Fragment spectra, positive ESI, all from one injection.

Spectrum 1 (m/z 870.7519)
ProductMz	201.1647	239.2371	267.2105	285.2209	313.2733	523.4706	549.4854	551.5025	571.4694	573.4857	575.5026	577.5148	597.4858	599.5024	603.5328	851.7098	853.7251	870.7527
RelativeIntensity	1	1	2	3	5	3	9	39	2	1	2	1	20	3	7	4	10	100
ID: triacylglycerol; TG 52:5; C55H96O6; [M+NH4]+. It comes off at 10.2 min.
Annotated peaks: 267.2105 C20H27+; 285.2209 C20H29O+; 313.2733 C19H37O3+; 523.4706 C33H63O4+; 549.4854 C35H65O4+; 551.5025 C35H67O4+; 575.5026 C37H67O4+; 597.4858 C39H65O4+; 599.5024 C39H67O4+; 603.5328 C39H71O4+; 853.7251 C55H97O6+ (loss of NH3); 870.7527 C55H100NO6+ precursor

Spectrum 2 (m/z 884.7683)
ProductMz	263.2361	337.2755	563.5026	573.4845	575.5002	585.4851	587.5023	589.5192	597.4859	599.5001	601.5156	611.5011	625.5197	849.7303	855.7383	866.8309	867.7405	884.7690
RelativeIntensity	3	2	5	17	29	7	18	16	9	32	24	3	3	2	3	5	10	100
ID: triacylglycerol; TG 53:5; C56H98O6; [M+NH4]+. It comes off at 10.2 min.
Annotated peaks: 263.2361 C18H31O+; 337.2755 C21H37O3+; 563.5026 C36H67O4+; 585.4851 C38H65O4+; 587.5023 C38H67O4+; 589.5192 C38H69O4+; 597.4859 C39H65O4+; 611.5011 C40H67O4+; 625.5197 C41H69O4+; 849.7303 C56H97O5+ (loss of H2O + NH3); 867.7405 C56H99O6+ (loss of NH3); 884.7690 C56H102NO6+ precursor

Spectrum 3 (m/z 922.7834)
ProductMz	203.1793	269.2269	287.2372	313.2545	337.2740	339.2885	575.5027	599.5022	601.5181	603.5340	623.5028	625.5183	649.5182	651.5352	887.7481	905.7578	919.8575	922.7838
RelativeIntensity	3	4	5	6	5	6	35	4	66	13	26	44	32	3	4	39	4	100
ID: Level 3: TG 56:7 | C59H100O6 | [M+NH4]+. It comes off at 10.2 min.
Annotated peaks: 203.1793 C15H23+; 269.2269 C20H29+; 287.2372 C20H31O+; 313.2545 C22H33O+; 337.2740 C21H37O3+; 339.2885 C21H39O3+; 575.5027 C37H67O4+; 599.5022 C39H67O4+; 601.5181 C39H69O4+; 603.5340 C39H71O4+; 623.5028 C41H67O4+; 625.5183 C41H69O4+; 649.5182 C43H69O4+; 651.5352 C43H71O4+; 887.7481 C59H99O5+ (loss of H2O + NH3); 905.7578 C59H101O6+ (loss of NH3); 922.7838 C59H104NO6+ precursor

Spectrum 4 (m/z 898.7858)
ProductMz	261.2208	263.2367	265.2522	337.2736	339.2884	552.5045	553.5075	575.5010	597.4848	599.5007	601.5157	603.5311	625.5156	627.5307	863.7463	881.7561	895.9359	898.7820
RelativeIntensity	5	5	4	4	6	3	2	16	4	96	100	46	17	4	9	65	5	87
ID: [M+NH4]+ of TG 54:5, C57H100O6 (rule-based lipid annotation). Sum composition; the individual chains are not resolved. It comes off at 10.3 min.
Annotated peaks: 261.2208 C18H29O+; 263.2367 C18H31O+; 339.2884 C21H39O3+; 575.5010 C37H67O4+; 863.7463 C57H99O5+ (loss of H2O + NH3); 881.7561 C57H101O6+ (loss of NH3); 898.7820 C57H104NO6+ precursor

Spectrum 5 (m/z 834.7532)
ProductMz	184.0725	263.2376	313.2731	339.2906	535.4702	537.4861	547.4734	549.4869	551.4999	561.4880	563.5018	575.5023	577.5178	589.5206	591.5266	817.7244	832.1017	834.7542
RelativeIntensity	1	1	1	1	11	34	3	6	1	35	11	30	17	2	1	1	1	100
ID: triacylglycerol; TG 49:2; C52H96O6; [M+NH4]+. It comes off at 10.3 min.
Annotated peaks: 535.4702 C34H63O4+; 537.4861 C34H65O4+; 547.4734 C35H63O4+; 549.4869 C35H65O4+; 561.4880 C36H65O4+; 563.5018 C36H67O4+; 575.5023 C37H67O4+; 577.5178 C37H69O4+; 589.5206 C38H69O4+; 817.7244 C52H97O6+ (loss of NH3); 834.7542 C52H100NO6+ precursor

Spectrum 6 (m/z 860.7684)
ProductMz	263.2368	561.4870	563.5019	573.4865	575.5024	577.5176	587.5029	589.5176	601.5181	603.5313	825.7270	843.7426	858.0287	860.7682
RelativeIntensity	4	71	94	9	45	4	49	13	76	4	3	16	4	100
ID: Lipid: TG 51:3 (C54H98O6, [M+NH4]+). It comes off at 10.3 min.
Annotated peaks: 263.2368 C18H31O+; 561.4870 C36H65O4+; 563.5019 C36H67O4+; 573.4865 C37H65O4+; 575.5024 C37H67O4+; 577.5176 C37H69O4+; 587.5029 C38H67O4+; 589.5176 C38H69O4+; 601.5181 C39H69O4+; 843.7426 C54H99O6+ (loss of NH3); 860.7682 C54H102NO6+ precursor

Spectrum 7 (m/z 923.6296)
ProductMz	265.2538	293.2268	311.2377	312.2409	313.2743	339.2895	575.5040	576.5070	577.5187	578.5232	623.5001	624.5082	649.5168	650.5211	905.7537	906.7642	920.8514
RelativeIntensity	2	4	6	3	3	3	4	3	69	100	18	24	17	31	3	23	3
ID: Unknown. It comes off at 10.3 min.

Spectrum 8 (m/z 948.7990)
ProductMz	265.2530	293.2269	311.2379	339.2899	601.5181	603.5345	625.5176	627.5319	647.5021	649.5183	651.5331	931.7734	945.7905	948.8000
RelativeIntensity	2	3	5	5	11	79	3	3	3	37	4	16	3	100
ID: [M+NH4]+ of TG 58:8, C61H102O6 (rule-based lipid annotation). It comes off at 10.3 min.
Annotated peaks: 311.2379 C22H31O+; 339.2899 C21H39O3+; 601.5181 C39H69O4+; 603.5345 C39H71O4+; 627.5319 C41H71O4+; 649.5183 C43H69O4+; 651.5331 C43H71O4+; 931.7734 C61H103O6+ (loss of NH3); 948.8000 C61H106NO6+ precursor

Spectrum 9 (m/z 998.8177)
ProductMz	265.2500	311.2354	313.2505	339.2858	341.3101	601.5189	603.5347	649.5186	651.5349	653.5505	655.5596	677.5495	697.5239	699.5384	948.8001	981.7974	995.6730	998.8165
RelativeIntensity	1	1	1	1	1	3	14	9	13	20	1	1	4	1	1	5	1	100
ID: Lipid: TG 62:11 (C65H104O6, [M+NH4]+). It comes off at 10.3 min.
Annotated peaks: 601.5189 C39H69O4+; 603.5347 C39H71O4+; 649.5186 C43H69O4+; 651.5349 C43H71O4+; 653.5505 C43H73O4+; 697.5239 C47H69O4+; 981.7974 C65H105O6+ (loss of NH3); 998.8165 C65H108NO6+ precursor

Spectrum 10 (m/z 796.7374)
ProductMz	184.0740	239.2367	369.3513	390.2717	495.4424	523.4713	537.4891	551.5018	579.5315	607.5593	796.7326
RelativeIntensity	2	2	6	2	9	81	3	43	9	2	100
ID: Level 3: TG 46:0 | C49H94O6 | [M+NH4]+. Sum composition; the individual chains are not resolved. It comes off at 10.3 min.
Annotated peaks: 369.3513 C27H45+; 495.4424 C31H59O4+; 523.4713 C33H63O4+; 551.5018 C35H67O4+; 796.7326 C49H98NO6+ precursor

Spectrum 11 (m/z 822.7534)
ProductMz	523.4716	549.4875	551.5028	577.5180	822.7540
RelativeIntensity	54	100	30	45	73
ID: Lipid: TG 48:1 (C51H96O6, [M+NH4]+). It comes off at 10.3 min.
Annotated peaks: 523.4716 C33H63O4+; 549.4875 C35H65O4+; 551.5028 C35H67O4+; 577.5180 C37H69O4+; 822.7540 C51H100NO6+ precursor

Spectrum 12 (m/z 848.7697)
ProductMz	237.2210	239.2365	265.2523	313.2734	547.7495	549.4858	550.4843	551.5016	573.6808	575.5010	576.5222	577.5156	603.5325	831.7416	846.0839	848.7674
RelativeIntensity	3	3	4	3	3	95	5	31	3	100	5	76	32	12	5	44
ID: [M+NH4]+ of TG 50:2, C53H98O6 (rule-based lipid annotation). Sum composition; the individual chains are not resolved. It comes off at 10.3 min.
Annotated peaks: 265.2523 C18H33O+; 549.4858 C35H65O4+; 550.4843 C34H64NO4+; 551.5016 C35H67O4+; 575.5010 C37H67O4+; 576.5222 C33H70NO6+; 603.5325 C39H71O4+; 831.7416 C53H99O6+ (loss of NH3); 848.7674 C53H102NO6+ precursor

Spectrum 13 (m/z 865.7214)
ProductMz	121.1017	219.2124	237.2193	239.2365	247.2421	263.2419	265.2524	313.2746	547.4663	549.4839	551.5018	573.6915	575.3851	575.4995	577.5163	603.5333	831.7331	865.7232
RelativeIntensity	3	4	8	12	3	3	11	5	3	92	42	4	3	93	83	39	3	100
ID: Tentative composition C54H98NaO6+. It comes off at 10.3 min.
Annotated peaks: 237.2193 C14H30NaO+; 239.2365 C16H31O+; 265.2524 C18H33O+; 313.2746 C19H37O3+; 549.4839 C33H66NaO4+; 575.4995 C35H68NaO4+; 577.5163 C35H70NaO4+; 865.7232 C54H98NaO6+ precursor

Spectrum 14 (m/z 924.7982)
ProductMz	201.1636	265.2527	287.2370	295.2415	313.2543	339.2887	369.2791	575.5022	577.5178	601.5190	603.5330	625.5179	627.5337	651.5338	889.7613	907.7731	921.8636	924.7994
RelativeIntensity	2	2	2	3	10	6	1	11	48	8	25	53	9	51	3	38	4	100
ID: triacylglycerol; TG 56:6; C59H102O6; [M+NH4]+. It comes off at 10.3 min.
Annotated peaks: 295.2415 C22H31+; 313.2543 C22H33O+; 339.2887 C21H39O3+; 575.5022 C37H67O4+; 577.5178 C37H69O4+; 601.5190 C39H69O4+; 603.5330 C39H71O4+; 625.5179 C41H69O4+; 627.5337 C41H71O4+; 651.5338 C43H71O4+; 889.7613 C59H101O5+ (loss of H2O + NH3); 907.7731 C59H103O6+ (loss of NH3); 924.7994 C59H106NO6+ precursor

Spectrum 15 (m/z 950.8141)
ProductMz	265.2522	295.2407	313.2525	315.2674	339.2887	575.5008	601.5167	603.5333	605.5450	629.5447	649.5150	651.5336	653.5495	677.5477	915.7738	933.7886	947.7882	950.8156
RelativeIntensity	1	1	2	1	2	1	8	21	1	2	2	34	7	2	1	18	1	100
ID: [M+NH4]+ of TG 58:7, C61H104O6 (rule-based lipid annotation). It comes off at 10.4 min.
Annotated peaks: 313.2525 C22H33O+; 339.2887 C21H39O3+; 601.5167 C39H69O4+; 603.5333 C39H71O4+; 651.5336 C43H71O4+; 653.5495 C43H73O4+; 677.5477 C45H73O4+; 933.7886 C61H105O6+ (loss of NH3); 950.8156 C61H108NO6+ precursor

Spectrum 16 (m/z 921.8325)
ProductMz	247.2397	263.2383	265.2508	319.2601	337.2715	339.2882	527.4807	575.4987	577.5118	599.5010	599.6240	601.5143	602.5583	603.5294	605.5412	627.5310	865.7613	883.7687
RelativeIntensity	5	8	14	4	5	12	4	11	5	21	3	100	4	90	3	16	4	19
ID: Unknown. It comes off at 10.4 min.

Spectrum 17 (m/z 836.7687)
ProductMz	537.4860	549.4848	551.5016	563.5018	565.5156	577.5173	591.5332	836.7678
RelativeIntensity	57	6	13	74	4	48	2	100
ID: [M+NH4]+ of TG 49:1, C52H98O6 (rule-based lipid annotation). It comes off at 10.4 min.
Annotated peaks: 537.4860 C34H65O4+; 551.5016 C35H67O4+; 563.5018 C36H67O4+; 577.5173 C37H69O4+; 836.7678 C52H102NO6+ precursor

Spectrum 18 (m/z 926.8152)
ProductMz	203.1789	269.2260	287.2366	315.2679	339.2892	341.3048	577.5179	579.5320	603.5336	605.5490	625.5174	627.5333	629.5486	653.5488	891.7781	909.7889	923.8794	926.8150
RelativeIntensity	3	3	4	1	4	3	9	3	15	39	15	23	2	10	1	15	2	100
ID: Lipid: TG 56:5 (C59H104O6, [M+NH4]+). It comes off at 10.6 min.
Annotated peaks: 203.1789 C15H23+; 269.2260 C20H29+; 287.2366 C20H31O+; 339.2892 C21H39O3+; 341.3048 C21H41O3+; 577.5179 C37H69O4+; 603.5336 C39H71O4+; 605.5490 C39H73O4+; 625.5174 C41H69O4+; 627.5333 C41H71O4+; 629.5486 C41H73O4+; 653.5488 C43H73O4+; 909.7889 C59H105O6+ (loss of NH3); 926.8150 C59H108NO6+ precursor

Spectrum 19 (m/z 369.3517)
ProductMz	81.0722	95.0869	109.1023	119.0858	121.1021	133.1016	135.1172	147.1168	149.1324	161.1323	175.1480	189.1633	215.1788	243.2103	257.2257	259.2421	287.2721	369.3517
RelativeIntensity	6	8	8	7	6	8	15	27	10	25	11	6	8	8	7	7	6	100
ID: Ion formula C27H45+; adduct and structure open. Likely class: Steroids and steroid derivatives. It comes off at 10.6 min.
Annotated peaks: 109.1023 C8H13+; 119.0858 C9H11+; 121.1021 C9H13+; 133.1016 C10H13+; 135.1172 C10H15+; 147.1168 C11H15+; 149.1324 C11H17+; 161.1323 C12H17+; 175.1480 C13H19+; 189.1633 C14H21+; 215.1788 C16H23+; 243.2103 C18H27+; 257.2257 C19H29+; 259.2421 C19H31+; 287.2721 C21H35+ (loss of C6H10); 369.3517 C27H45+ precursor

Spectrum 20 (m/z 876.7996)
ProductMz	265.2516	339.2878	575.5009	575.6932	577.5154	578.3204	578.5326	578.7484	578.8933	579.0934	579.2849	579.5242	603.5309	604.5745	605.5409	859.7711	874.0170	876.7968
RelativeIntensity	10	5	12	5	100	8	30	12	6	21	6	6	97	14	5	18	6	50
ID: triacylglycerol; TG 52:2; C55H102O6; [M+NH4]+. It comes off at 10.6 min.
Annotated peaks: 265.2516 C18H33O+; 575.5009 C37H67O4+; 859.7711 C55H103O6+ (loss of NH3); 876.7968 C55H106NO6+ precursor

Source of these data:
Species: Homo sapiens
Material: plasma
Method: QTOF positive mode
Dataset: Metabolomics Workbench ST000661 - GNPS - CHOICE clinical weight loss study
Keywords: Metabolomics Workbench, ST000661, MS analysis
